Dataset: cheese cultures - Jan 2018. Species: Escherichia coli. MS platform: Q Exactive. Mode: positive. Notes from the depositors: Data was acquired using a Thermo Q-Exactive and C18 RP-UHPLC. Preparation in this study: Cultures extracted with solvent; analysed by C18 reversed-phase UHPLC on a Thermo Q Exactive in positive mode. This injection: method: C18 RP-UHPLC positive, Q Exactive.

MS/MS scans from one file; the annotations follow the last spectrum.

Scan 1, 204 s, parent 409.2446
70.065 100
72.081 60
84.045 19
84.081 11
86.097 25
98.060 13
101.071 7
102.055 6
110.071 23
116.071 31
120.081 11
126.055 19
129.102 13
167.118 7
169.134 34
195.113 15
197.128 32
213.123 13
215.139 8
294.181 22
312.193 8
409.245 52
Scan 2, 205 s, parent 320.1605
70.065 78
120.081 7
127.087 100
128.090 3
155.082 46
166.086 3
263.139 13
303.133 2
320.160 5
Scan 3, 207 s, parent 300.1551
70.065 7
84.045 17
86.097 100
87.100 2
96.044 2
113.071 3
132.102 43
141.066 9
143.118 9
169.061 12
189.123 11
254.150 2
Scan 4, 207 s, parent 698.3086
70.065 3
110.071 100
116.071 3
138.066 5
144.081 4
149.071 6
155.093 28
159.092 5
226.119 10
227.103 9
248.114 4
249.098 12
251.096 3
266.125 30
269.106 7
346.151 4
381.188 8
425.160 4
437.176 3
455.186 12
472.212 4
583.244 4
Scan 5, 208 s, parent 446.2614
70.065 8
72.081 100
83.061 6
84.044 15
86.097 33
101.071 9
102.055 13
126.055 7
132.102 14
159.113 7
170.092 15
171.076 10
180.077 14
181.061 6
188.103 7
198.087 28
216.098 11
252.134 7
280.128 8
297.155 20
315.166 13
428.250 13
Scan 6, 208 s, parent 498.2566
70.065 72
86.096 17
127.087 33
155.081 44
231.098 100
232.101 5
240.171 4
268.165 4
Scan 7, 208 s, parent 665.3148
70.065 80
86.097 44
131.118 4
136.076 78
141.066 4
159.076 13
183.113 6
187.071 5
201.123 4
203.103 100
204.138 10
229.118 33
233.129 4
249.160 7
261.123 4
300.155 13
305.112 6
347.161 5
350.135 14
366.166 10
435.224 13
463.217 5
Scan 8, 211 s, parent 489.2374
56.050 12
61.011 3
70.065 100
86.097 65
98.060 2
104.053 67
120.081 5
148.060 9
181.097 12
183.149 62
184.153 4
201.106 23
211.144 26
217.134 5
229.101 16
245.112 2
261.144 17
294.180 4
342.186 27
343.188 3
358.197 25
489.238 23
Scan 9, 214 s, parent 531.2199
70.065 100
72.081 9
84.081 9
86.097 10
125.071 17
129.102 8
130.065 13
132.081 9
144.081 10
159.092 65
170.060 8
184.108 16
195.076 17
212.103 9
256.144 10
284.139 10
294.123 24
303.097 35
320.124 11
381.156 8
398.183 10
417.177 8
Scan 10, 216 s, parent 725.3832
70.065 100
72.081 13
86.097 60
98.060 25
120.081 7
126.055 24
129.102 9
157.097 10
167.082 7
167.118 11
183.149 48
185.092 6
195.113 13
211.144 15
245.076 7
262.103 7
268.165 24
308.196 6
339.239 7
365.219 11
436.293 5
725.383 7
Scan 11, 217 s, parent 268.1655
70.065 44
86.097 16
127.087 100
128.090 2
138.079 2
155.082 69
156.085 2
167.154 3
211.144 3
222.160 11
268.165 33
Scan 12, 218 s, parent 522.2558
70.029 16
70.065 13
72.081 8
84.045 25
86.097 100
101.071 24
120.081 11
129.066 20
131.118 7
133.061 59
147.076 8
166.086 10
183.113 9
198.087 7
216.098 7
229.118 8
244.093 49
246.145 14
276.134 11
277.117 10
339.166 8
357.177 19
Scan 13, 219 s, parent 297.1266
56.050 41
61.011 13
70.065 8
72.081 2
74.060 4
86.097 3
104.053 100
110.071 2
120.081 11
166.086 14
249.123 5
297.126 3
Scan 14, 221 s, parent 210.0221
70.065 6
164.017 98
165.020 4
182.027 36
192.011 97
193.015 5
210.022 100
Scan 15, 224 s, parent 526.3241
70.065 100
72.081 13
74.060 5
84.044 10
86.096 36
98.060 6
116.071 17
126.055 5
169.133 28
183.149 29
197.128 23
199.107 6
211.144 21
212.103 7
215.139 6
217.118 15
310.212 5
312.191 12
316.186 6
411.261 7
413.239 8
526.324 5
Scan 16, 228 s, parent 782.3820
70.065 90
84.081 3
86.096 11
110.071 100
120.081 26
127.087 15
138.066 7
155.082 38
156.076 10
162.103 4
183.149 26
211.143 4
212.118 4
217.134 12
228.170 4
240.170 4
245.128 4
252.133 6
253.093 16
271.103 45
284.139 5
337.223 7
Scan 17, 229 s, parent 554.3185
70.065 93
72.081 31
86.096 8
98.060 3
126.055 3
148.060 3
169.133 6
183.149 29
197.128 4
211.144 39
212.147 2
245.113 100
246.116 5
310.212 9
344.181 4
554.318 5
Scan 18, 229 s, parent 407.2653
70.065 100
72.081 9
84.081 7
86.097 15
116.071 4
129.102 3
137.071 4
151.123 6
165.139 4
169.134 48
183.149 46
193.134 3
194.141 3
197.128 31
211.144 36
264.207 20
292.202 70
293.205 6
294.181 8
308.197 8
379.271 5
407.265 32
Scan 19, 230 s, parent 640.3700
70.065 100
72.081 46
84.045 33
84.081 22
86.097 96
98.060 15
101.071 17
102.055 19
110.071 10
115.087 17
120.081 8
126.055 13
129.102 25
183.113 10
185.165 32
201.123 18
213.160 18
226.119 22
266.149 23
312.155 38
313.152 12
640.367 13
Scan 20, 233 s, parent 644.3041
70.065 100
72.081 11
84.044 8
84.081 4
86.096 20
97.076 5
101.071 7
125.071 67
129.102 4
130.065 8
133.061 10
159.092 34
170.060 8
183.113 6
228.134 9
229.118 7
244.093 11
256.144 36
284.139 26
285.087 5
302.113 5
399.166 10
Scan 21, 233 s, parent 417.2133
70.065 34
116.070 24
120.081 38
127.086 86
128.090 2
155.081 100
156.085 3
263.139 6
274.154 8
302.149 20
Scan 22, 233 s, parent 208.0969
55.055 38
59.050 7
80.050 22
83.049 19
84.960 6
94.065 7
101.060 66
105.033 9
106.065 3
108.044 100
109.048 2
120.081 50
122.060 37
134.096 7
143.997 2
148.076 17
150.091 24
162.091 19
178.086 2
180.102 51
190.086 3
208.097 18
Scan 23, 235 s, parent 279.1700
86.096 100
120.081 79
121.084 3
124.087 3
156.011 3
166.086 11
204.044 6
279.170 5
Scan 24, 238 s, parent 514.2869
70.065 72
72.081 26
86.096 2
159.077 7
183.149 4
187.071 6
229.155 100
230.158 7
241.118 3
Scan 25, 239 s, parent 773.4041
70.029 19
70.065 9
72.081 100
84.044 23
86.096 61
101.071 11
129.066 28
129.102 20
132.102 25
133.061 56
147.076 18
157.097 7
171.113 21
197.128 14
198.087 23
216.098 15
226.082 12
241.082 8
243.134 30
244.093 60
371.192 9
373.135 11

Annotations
1 (409.2446): Ion C20H33N4O5+, likely [M+H]+ of C20H32N4O5; structure open. Confidence 1.00.
Peak assignments: 70.065 C4H8N+; 72.081 C4H10N+; 84.045 C4H6NO+; 84.081 C5H10N+; 86.097 C5H12N+; 98.060 C5H8NO+; 101.071 C4H9N2O+; 102.055 C4H8NO2+; 110.071 C5H8N3+; 116.071 C5H10NO2+; 120.081 C8H10N+; 126.055 C6H8NO2+; 129.102 C6H13N2O+; 167.118 C9H15N2O+; 169.134 C9H17N2O+; 195.113 C10H15N2O2+; 197.128 C10H17N2O2+; 213.123 C10H17N2O3+; 215.139 C10H19N2O3+; 294.181 C15H24N3O3+; 312.193 C15H26N3O4+ (C5H7NO lost); 409.245 C20H33N4O5+ (precursor)
2 (320.1605): Composition C16H22N3O4+; not identified further. Confidence 1.00.
Peak assignments: 70.065 C4H8N+; 120.081 C8H10N+; 127.087 C6H11N2O+; 155.082 C7H11N2O2+; 263.139 C14H19N2O3+ (C2H3NO lost); 320.160 C16H22N3O4+ (precursor)
3 (300.1551): Ion C13H22N3O5+, likely [M+H]+ of C13H21N3O5; structure open.
Chance of each structure for C13H21N3O5 [M+H]+: CC(C)CC(NC(=O)CNC(=O)C1CCC(=O)N1)C(=O)O (in silico): 15%; other: 85%
Peak assignments: 70.065 C4H8N+; 84.045 C4H6NO+; 86.097 C5H12N+; 132.102 C6H14NO2+; 141.066 C6H9N2O2+; 143.118 C7H15N2O+; 169.061 C7H9N2O3+; 189.123 C8H17N2O3+
4 (698.3086): Ion C32H44N9O7S+, likely [M+H]+ of C32H43N9O7S; structure open. Likely class: Carboxylic acids and derivatives. Confidence 0.98.
Chance of each structure for C32H43N9O7S [M+H]+: CSCCC(NC(=O)C(N)Cc1c[nH]c2ccccc12)C(=O)NC(Cc1cnc[nH]1)C(=O)NC(CCC(N)=O)C(=O)N1CCCC1C(=O)O (in silico): 22%; other: 78%
Peak assignments: 110.071 C5H8N3+; 138.066 C6H8N3O+; 149.071 C8H9N2O+; 155.093 C6H11N4O+; 159.092 C10H11N2+
5 (446.2614): Ion C19H36N5O7+, likely [M+H]+ of C19H35N5O7; structure open. Confidence 0.99.
Peak assignments: 70.065 C4H8N+; 72.081 C4H10N+; 83.061 C4H7N2+; 84.044 C4H6NO+; 86.097 C5H12N+; 101.071 C4H9N2O+; 102.055 C4H8NO2+; 126.055 C6H8NO2+; 132.102 C6H14NO2+; 159.113 C7H15N2O2+; 170.092 C7H12N3O2+; 171.076 C7H11N2O3+; 180.077 C8H10N3O2+; 181.061 C8H9N2O3+; 188.103 C7H14N3O3+; 198.087 C8H12N3O3+; 216.098 C8H14N3O4+; 252.134 C12H18N3O3+; 297.155 C13H21N4O4+; 315.166 C13H23N4O5+; 428.250 C19H34N5O6+ (H2O lost)
6 (498.2566): Composition C22H36N5O8+; not identified further.
Peak assignments: 70.065 C4H8N+; 86.096 C5H12N+; 127.087 C6H11N2O+; 155.081 C7H11N2O2+; 231.098 C9H15N2O5+; 240.171 C12H22N3O2+; 268.165 C13H22N3O3+
7 (665.3148): Ion C30H45N6O11+, likely [M+H]+ of C30H44N6O11; structure open. Confidence 0.97.
Chance of each structure for C30H44N6O11 [M+H]+: CC(C)CC(N)C(=O)NC(CC(=O)O)C(=O)NC(C)C(=O)NC(Cc1ccc(O)cc1)C(=O)N1CCCC1C(=O)NC(CO)C(=O)O (in silico): 14%; other: 86%
Peak assignments: 70.065 C4H8N+; 86.097 C5H12N+; 131.118 C6H15N2O+; 136.076 C8H10NO+; 141.066 C6H9N2O2+; 159.076 C6H11N2O3+; 183.113 C9H15N2O2+; 187.071 C7H11N2O4+; 201.123 C9H17N2O3+; 203.103 C8H15N2O4+; 204.138 C13H18NO+; 229.118 C10H17N2O4+; 249.160 C14H21N2O2+; 300.155 C13H22N3O5+; 305.112 C15H17N2O5+; 350.135 C16H20N3O6+; 366.166 C17H24N3O6+
8 (489.2374): Ion C21H37N4O7S+, likely [M+H]+ of C21H36N4O7S; structure open. Confidence 0.95.
Chance of each structure for C21H36N4O7S [M+H]+: CCC(C)C(NC(=O)C1CCCN1C(=O)C(N)CCSC)C(=O)NC(CCC(=O)O)C(=O)O (in silico): 15%; other: 85%
Peak assignments: 56.050 C3H6N+; 70.065 C4H8N+; 86.097 C5H12N+; 104.053 C4H10NS+; 120.081 C8H10N+; 148.060 C5H10NO4+; 181.097 C9H13N2O2+; 183.149 C10H19N2O+; 201.106 C9H17N2OS+; 211.144 C11H19N2O2+; 217.134 C13H17N2O+; 261.144 C11H21N2O5+; 342.186 C16H28N3O3S+; 358.197 C16H28N3O6+; 489.238 C21H37N4O7S+ (precursor)
9 (531.2199): Ion C24H31N6O8+, likely [M+H]+ of C24H30N6O8; structure open. Likely class: Polypeptides.
Chance of each structure for C24H30N6O8 [M+H]+: NC(=O)CC(N)C(=O)N1CCCC1C(=O)NC(Cc1c[nH]c2ccccc12)C(=O)NC(CC(=O)O)C(=O)O (in silico): 22%; other: 78%
Peak assignments: 70.065 C4H8N+; 72.081 C4H10N+; 84.081 C5H10N+; 86.097 C5H12N+; 125.071 C6H9N2O+; 129.102 C6H13N2O+; 130.065 C9H8N+; 132.081 C9H10N+; 144.081 C10H10N+; 159.092 C10H11N2+; 170.060 C11H8NO+; 184.108 C8H14N3O2+; 195.076 C9H11N2O3+; 212.103 C9H14N3O3+; 256.144 C15H18N3O+; 284.139 C16H18N3O2+; 294.123 C17H16N3O2+; 303.097 C15H15N2O5+; 320.124 C15H18N3O5+; 381.156 C20H21N4O4+; 417.177 C20H25N4O6+
10 (725.3832): Ion C32H53N8O11+, likely [M+H]+ of C32H52N8O11; structure open. Confidence 0.97.
Chance of each structure for C32H52N8O11 [M+H]+: CCC(C)C(NC(=O)C1CCCN1C(=O)C1CCCN1)C(=O)NCC(=O)NC(C(=O)NC(CC(N)=O)C(=O)NC(CCC(=O)O)C(=O)O)C(C)C (in silico): 14%; other: 86%
Peak assignments: 70.065 C4H8N+; 72.081 C4H10N+; 86.097 C5H12N+; 98.060 C5H8NO+; 120.081 C8H10N+; 126.055 C6H8NO2+; 129.102 C6H13N2O+; 157.097 C7H13N2O2+; 167.082 C8H11N2O2+; 167.118 C9H15N2O+; 183.149 C10H19N2O+; 185.092 C8H13N2O3+; 195.113 C10H15N2O2+; 211.144 C11H19N2O2+; 245.076 C9H13N2O6+; 262.103 C9H16N3O6+; 268.165 C13H22N3O3+; 308.196 C16H26N3O3+; 436.293 C22H38N5O4+; 725.383 C32H53N8O11+ (precursor)
11 (268.1655): Composition C13H22N3O3+; not identified further.
Peak assignments: 70.065 C4H8N+; 86.097 C5H12N+; 127.087 C6H11N2O+; 155.082 C7H11N2O2+; 222.160 C12H20N3O+ (CH2O2 lost); 268.165 C13H22N3O3+ (precursor)
12 (522.2558): Ion C24H36N5O8+, likely [M+H]+ of C24H35N5O8; structure open. Confidence 1.00.
Chance of each structure for C24H35N5O8 [M+H]+: CCC(C)C(N)C(=O)NC(CC(=O)O)C(=O)NC(CCC(N)=O)C(=O)NC(Cc1ccccc1)C(=O)O (in silico): 20%; other: 80%
Peak assignments: 70.029 C3H4NO+; 70.065 C4H8N+; 72.081 C4H10N+; 84.045 C4H6NO+; 86.097 C5H12N+; 101.071 C4H9N2O+; 120.081 C8H10N+; 129.066 C5H9N2O2+; 131.118 C6H15N2O+; 133.061 C4H9N2O3+; 147.076 C5H11N2O3+; 166.086 C9H12NO2+; 183.113 C9H15N2O2+; 198.087 C8H12N3O3+; 216.098 C8H14N3O4+; 229.118 C10H17N2O4+; 244.093 C9H14N3O5+; 246.145 C10H20N3O4+; 276.134 C14H18N3O3+; 339.166 C15H23N4O5+; 357.177 C15H25N4O6+
13 (297.1266): C14H20N2O3S, seen as [M+H]+. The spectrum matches H-Met-Phe-OH, c1ccccc1CC(NC(=O)C(N)CCSC)C(=O)O (MSI level 2).
Peak assignments: 56.050 C3H6N+; 61.011 C2H5S+; 70.065 C4H8N+; 72.081 C4H10N+; 74.060 C3H8NO+; 86.097 C5H12N+; 104.053 C4H10NS+; 120.081 C8H10N+ phenylalanine immonium; 166.086 C9H12NO2+; 249.123 C13H17N2O3+ (CH4S lost); 297.126 C14H21N2O3S+ (precursor)
14 (210.0221): Ion C9H8NO3S+, likely [M+H]+ of C9H7NO3S; structure open. Confidence 0.89.
Peak assignments: 164.017 C8H6NOS+ (CH2O2 lost); 182.027 C8H8NO2S+ (CO lost); 192.011 C9H6NO2S+ (H2O lost); 210.022 C9H8NO3S+ (precursor)
15 (526.3241): Ion C25H44N5O7+, likely [M+H]+ of C25H43N5O7; structure open.
Peak assignments: 70.065 C4H8N+; 72.081 C4H10N+; 74.060 C3H8NO+; 84.044 C4H6NO+; 86.096 C5H12N+; 98.060 C5H8NO+; 116.071 C5H10NO2+; 126.055 C6H8NO2+; 169.133 C9H17N2O+; 183.149 C10H19N2O+; 197.128 C10H17N2O2+; 199.107 C9H15N2O3+; 211.144 C11H19N2O2+; 212.103 C9H14N3O3+; 215.139 C10H19N2O3+; 217.118 C9H17N2O4+; 310.212 C16H28N3O3+; 312.191 C15H26N3O4+; 316.186 C14H26N3O5+; 411.261 C20H35N4O5+; 413.239 C19H33N4O6+; 526.324 C25H44N5O7+ (precursor)
16 (782.3820): Ion C37H52N9O10+, likely [M+H]+ of C37H51N9O10; structure open.
Peak assignments: 70.065 C4H8N+; 86.096 C5H12N+; 110.071 C5H8N3+; 120.081 C8H10N+; 127.087 C6H11N2O+; 138.066 C6H8N3O+; 155.082 C7H11N2O2+; 156.076 C6H10N3O2+; 162.103 C9H12N3+; 183.149 C10H19N2O+; 212.118 C13H14N3+; 217.134 C13H17N2O+; 228.170 C11H22N3O2+; 240.170 C12H22N3O2+; 245.128 C14H17N2O2+; 253.093 C10H13N4O4+; 284.139 C16H18N3O2+
17 (554.3185): Ion C26H44N5O8+, likely [M+H]+ of C26H43N5O8; structure open. Confidence 1.00.
Peak assignments: 70.065 C4H8N+; 72.081 C4H10N+; 86.096 C5H12N+; 169.133 C9H17N2O+; 183.149 C10H19N2O+; 197.128 C10H17N2O2+; 211.144 C11H19N2O2+; 245.113 C10H17N2O5+; 310.212 C16H28N3O3+; 554.318 C26H44N5O8+ (precursor)
18 (407.2653): Composition C21H35N4O4+; not identified further. Confidence 1.00.
Peak assignments: 70.065 C4H8N+; 72.081 C4H10N+; 84.081 C5H10N+; 86.097 C5H12N+; 116.071 C5H10NO2+; 151.123 C9H15N2+; 169.134 C9H17N2O+; 183.149 C10H19N2O+; 197.128 C10H17N2O2+; 211.144 C11H19N2O2+; 264.207 C15H26N3O+; 292.202 C16H26N3O2+; 294.181 C15H24N3O3+; 308.197 C16H26N3O3+ (C5H9NO lost); 379.271 C20H35N4O3+ (CO lost); 407.265 C21H35N4O4+ (precursor)
19 (640.3700): Ion C29H50N7O9+, likely [M+H]+ of C29H49N7O9; structure open.
Peak assignments: 70.065 C4H8N+; 72.081 C4H10N+; 84.045 C4H6NO+; 84.081 C5H10N+; 86.097 C5H12N+; 98.060 C5H8NO+; 101.071 C4H9N2O+; 102.055 C4H8NO2+; 110.071 C5H8N3+; 115.087 C5H11N2O+; 120.081 C8H10N+; 126.055 C6H8NO2+; 129.102 C6H13N2O+; 183.113 C9H15N2O2+; 185.165 C10H21N2O+; 201.123 C9H17N2O3+; 213.160 C11H21N2O2+; 226.119 C10H16N3O3+; 266.149 C13H20N3O3+; 312.155 C14H22N3O5+; 640.367 C29H50N7O9+ (precursor)
20 (644.3041): Ion C30H42N7O9+, likely [M+H]+ of C30H41N7O9; structure open. Confidence 0.91.
Chance of each structure for C30H41N7O9 [M+H]+: CC(C)C(NC(=O)C(CCC(N)=O)NC(=O)C(CC(=O)O)NC(=O)C(Cc1c[nH]c2ccccc12)NC(=O)C1CCCN1)C(=O)O (in silico): 19%; other: 81%
Peak assignments: 70.065 C4H8N+; 72.081 C4H10N+; 84.044 C4H6NO+; 84.081 C5H10N+; 86.096 C5H12N+; 97.076 C5H9N2+; 101.071 C4H9N2O+; 125.071 C6H9N2O+; 129.102 C6H13N2O+; 130.065 C9H8N+; 133.061 C4H9N2O3+; 159.092 C10H11N2+; 170.060 C11H8NO+; 183.113 C9H15N2O2+; 228.134 C10H18N3O3+; 229.118 C10H17N2O4+; 244.093 C9H14N3O5+; 256.144 C15H18N3O+; 284.139 C16H18N3O2+; 285.087 C15H13N2O4+; 302.113 C15H16N3O4+
21 (417.2133): Ion C21H29N4O5+, likely [M+H]+ of C21H28N4O5; structure open. Likely class: Polypeptides.
Chance of each structure for C21H28N4O5 [M+H]+: NCC(=O)N1CCCC1C(=O)NC(Cc1ccccc1)C(=O)N1CCCC1C(=O)O (in silico): 21%; other: 79%
Peak assignments: 70.065 C4H8N+; 116.070 C5H10NO2+; 120.081 C8H10N+; 127.086 C6H11N2O+; 155.081 C7H11N2O2+; 263.139 C14H19N2O3+; 274.154 C15H20N3O2+; 302.149 C16H20N3O3+
22 (208.0969): Composition C11H14NO3+; not identified further. Confidence 0.99.
Chance of each structure: 5-[2-formyl-5-(hydroxymethyl)pyrrol-1-yl]pentanoic acid, O=Cc1ccc(CO)n1CCCCC(=O)O as [M+H-H2O]+ (in silico): 6%; CC(C)C1C(=O)OCc2ccc(C=O)n21 as [M+H]+: 6%; CC(CC(=O)O)Cn1c(C=O)ccc1CO as [M+H-H2O]+ (in silico): 3%; other: 85%
Peak assignments: 55.055 C4H7+; 59.050 C3H7O+; 80.050 C5H6N+; 83.049 C5H7O+; 94.065 C6H8N+; 101.060 C5H9O2+; 105.033 C7H5O+; 108.044 C6H6NO+; 120.081 C8H10N+ (C3H4O3 lost); 122.060 C7H8NO+ (C4H6O2 lost); 134.096 C9H12N+ (C2H2O3 lost); 148.076 C9H10NO+ (C2H4O2 lost); 150.091 C9H12NO+ (C2H2O2 lost); 162.091 C10H12NO+ (CH2O2 lost); 180.102 C10H14NO2+ (CO lost); 208.097 C11H14NO3+ (precursor)
23 (279.1700): Formula C15H22N2O3, ion [M+H]+. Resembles H-Leu-Phe-OH (CC(C)CC(N)C(=O)NC(Cc1ccccc1)C(=O)O) but not peak for peak; possibly an isomer. Could also be H-Phe-Leu-OH (CC(C)CC(NC(=O)C(N)Cc1ccccc1)C(=O)O).
Peak assignments: 86.096 C5H12N+; 120.081 C8H10N+; 166.086 C9H12NO2+; 279.170 C15H23N2O3+ (precursor)
24 (514.2869): Composition C23H40N5O8+; not identified further. Confidence 0.99.
Peak assignments: 70.065 C4H8N+; 72.081 C4H10N+; 159.077 C6H11N2O3+; 183.149 C10H19N2O+; 187.071 C7H11N2O4+; 229.155 C11H21N2O3+
25 (773.4041): Composition C33H57N8O13+; not identified further. Confidence 0.94.
Peak assignments: 70.029 C3H4NO+; 70.065 C4H8N+; 72.081 C4H10N+; 84.044 C4H6NO+; 86.096 C5H12N+; 101.071 C4H9N2O+; 129.066 C5H9N2O2+; 129.102 C6H13N2O+; 132.102 C6H14NO2+; 133.061 C4H9N2O3+; 147.076 C5H11N2O3+; 157.097 C7H13N2O2+; 171.113 C8H15N2O2+; 197.128 C10H17N2O2+; 198.087 C8H12N3O3+; 216.098 C8H14N3O4+; 226.082 C9H12N3O4+; 241.082 C10H13N2O5+; 243.134 C11H19N2O4+; 244.093 C9H14N3O5+
